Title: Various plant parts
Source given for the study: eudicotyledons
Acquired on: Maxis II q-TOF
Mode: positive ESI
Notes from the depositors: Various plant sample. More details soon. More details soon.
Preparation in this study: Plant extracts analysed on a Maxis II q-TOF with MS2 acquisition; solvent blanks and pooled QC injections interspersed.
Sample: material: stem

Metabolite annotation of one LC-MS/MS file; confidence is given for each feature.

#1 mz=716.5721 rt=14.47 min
272.255; 2.1
282.276; 3.1
339.147; 2.2
518.496; 2.0
536.504; 22.1 "C34H66NO3+"
537.508; 10.9
554.514; 100.0 "C34H68NO4+"
555.519; 38.8
556.517; 5.2
Assignment: Lipid HexCer 34:0;O4 (C40H79NO10, [M+H-H2O]+); chains and positions are not fixed. Estimated probability 0.97.

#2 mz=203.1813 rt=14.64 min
81.073; 11.5
93.074; 3.9
95.086; 14.6 "C7H11+"
97.096; 1.5
99.951; 1.5
105.069; 8.7 "C8H9+ (C7H14 lost)"
106.074; 2.7
107.085; 9.1 "C8H11+ (C7H12 lost)"
109.065; 2.1
109.102; 13.0 "C8H13+ (C7H10 lost)"
119.084; 6.9 "C9H11+ (C6H12 lost)"
121.101; 6.1
123.118; 6.7 "C9H15+ (C6H8 lost)"
133.102; 13.4 "C10H13+ (C5H10 lost)"
147.116; 29.2 "C11H15+ (C4H8 lost)"
148.121; 2.7
161.132; 9.6 "C12H17+ (C3H6 lost)"
162.131; 2.4
175.001; 1.7
175.146; 2.6
199.971; 1.6
203.179; 100.0 "C15H23+ precursor"
Assignment: The ion is C15H23+. Estimated probability 1.00.

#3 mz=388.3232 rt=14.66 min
81.070; 19.0 "C6H9+"
93.070; 17.6 "C7H9+"
95.086; 46.9 "C7H11+"
96.090; 4.2
105.070; 33.2 "C8H9+"
107.086; 44.0 "C8H11+"
109.101; 57.2 "C8H13+"
110.103; 6.6
119.085; 32.4 "C9H11+"
121.101; 20.8
123.118; 21.6 "C9H15+"
133.102; 35.1 "C10H13+"
135.117; 15.9 "C10H15+"
147.117; 72.9 "C11H15+"
148.121; 10.9
151.112; 12.8 "C10H15O+"
161.132; 33.8 "C12H17+"
162.135; 6.1
169.122; 8.0 "C10H17O2+"
175.149; 14.4 "C13H19+"
203.180; 100.0 "C15H23+"
204.181; 13.8
Assignment: The ion is C25H42NO2+. Likely class: Prenol lipids. Estimated probability 0.99.

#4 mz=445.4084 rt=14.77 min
81.071; 52.2 "C6H9+"
95.086; 73.8 "C7H11+"
107.086; 33.0 "C8H11+"
109.101; 96.3 "C8H13+"
121.102; 44.9
123.117; 72.3 "C9H15+"
135.117; 64.3 "C10H15+"
137.133; 89.1 "C10H17+"
147.116; 33.8 "C11H15+"
149.132; 88.9
161.132; 36.1 "C12H17+"
163.149; 44.4 "C12H19+"
175.148; 32.2 "C13H19+"
177.164; 100.0 "C13H21+"
179.180; 38.3 "C13H23+"
191.180; 40.9 "C14H23+"
203.179; 40.1 "C15H23+"
205.196; 32.6 "C15H25+"
217.196; 88.9 "C16H25+"
235.206; 68.8 "C16H27O+"
409.384; 53.2 "C30H49+ (2 H2O lost)"
427.394; 73.0 "C30H51O+ (H2O lost)"
Assignment: The ion is C30H53O2+. Likely class: Prenol lipids. Estimated probability 1.00.

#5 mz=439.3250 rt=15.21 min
81.072; 10.8
95.087; 10.9 "C7H11+"
107.086; 4.6 "C8H11+"
109.102; 10.5 "C8H13+"
121.102; 6.4
123.117; 7.2 "C9H15+"
135.117; 7.9 "C10H15+"
137.135; 9.6
149.133; 14.0
163.148; 6.2 "C12H19+"
167.072; 9.8 "C9H11O3+"
191.178; 5.2 "C14H23+"
203.180; 3.8 "C15H23+"
205.193; 4.9 "C15H25+"
217.197; 5.8 "C16H25+"
221.117; 15.0 "C13H17O3+"
273.256; 11.8 "C20H33+"
289.177; 7.0 "C18H25O3+"
411.326; 15.4 "C28H43O2+ (CO lost)"
412.324; 4.6
421.304; 6.3
439.321; 100.0 "C29H43O3+ precursor"
Assignment: The ion is C29H43O3+. Estimated probability 1.00.
Structure candidates for C29H42O3 [M+H]+, most likely first: CC(C)=CCCC(C)=CCCC(C)=CCCC1(C)CCc2c(C=O)c(O)c(C)c(C)c2O1: 0.17; CC(C)=CCCC(C)=CCCC(C)=CCCC1(C)CCc2c(C)c(OC=O)cc(C)c2O1: 0.03; CC(C)=CCCC(C)=CCCC(C)=CCCC1(C)CCc2c(C)c(O)c(C=O)c(C)c2O1: 0.03; other: 0.77
